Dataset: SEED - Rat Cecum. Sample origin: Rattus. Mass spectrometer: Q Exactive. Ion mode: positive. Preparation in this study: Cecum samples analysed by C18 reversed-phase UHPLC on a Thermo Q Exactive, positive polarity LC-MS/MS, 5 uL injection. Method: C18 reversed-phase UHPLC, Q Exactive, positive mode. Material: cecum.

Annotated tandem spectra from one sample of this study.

{"spectrum": 1, "precursor_mz": 157.0600, "charge": "1+", "rt_sec": 61, "mz_array": [56.9653, 68.9975, 69.0338, 86.0602, 97.0285, 114.0550, 115.9640, 129.0658, 132.0658, 157.0609], "intensity_array": [7, 5, 14, 17, 100, 25, 11, 23, 7, 93], "label": ["", "C3HO2+ loss of C3H8N2O", "C4H5O+ loss of C2H4N2O2", "C4H8NO+ loss of C2HNO2", "C5H5O2+ loss of CH4N2O", "C5H8NO2+ loss of HNCO", "", "C5H9N2O2+ loss of CO", "", "C6H9N2O3+ precursor"]}
Ion C6H9N2O3+, likely [M+H]+ of C6H8N2O3; structure open. (p = 0.98).
Structure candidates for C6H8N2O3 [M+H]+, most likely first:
  5-ethyl-1,3-diazinane-2,4,6-trione, CCC1C(=O)NC(=O)NC1=O: 0.26
  6-(hydroxymethylidene)-5-methyl-1,3-diazinane-2,4-dione, CC1C(=O)NC(=O)NC1=CO: 0.09
  4-methyl-2,6-dioxo-1,3-diazinane-5-carbaldehyde, CC1NC(=O)NC(=O)C1C=O: 0.04
  none of these: 0.61

{"spectrum": 2, "precursor_mz": 261.1446, "charge": "1+", "rt_sec": 63, "mz_array": [84.0445, 86.0965, 130.0498, 132.1020, 198.1122, 244.1178, 261.1444], "intensity_array": [41, 100, 11, 55, 10, 11, 9], "label": ["C4H6NO+", "C5H12N+", "C5H8NO3+", "C6H14NO2+", "C10H16NO3+ loss of CH5NO2", "C11H18NO5+ loss of NH3", "C11H21N2O5+ precursor"]}
Level 2: gamma-Glutamylleucine | C11H20N2O5 | [M+H]+ | CC(C)CC(N=C(O)CCC(N)C(=O)O)C(=O)O Stereochemistry is not determined.

{"spectrum": 3, "precursor_mz": 216.1598, "charge": "1+", "rt_sec": 69, "mz_array": [86.0964, 114.0917, 157.0264, 170.1538, 175.0341, 216.1593], "intensity_array": [5, 5, 52, 100, 5, 18], "label": ["C5H12N+", "C6H12NO+", "", "C10H20NO+ loss of CH2O2", "", "C11H22NO3+ precursor"]}
Ion C11H22NO3+, likely [M+H]+ of C11H21NO3; structure open. (p = 0.93).
Structure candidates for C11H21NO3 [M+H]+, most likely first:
  CCC(C)C(NC(C)CC(C)=O)C(=O)O: 0.11
  CC(=O)CC(C)NC(CC(C)C)C(=O)O: 0.04
  none of these: 0.85
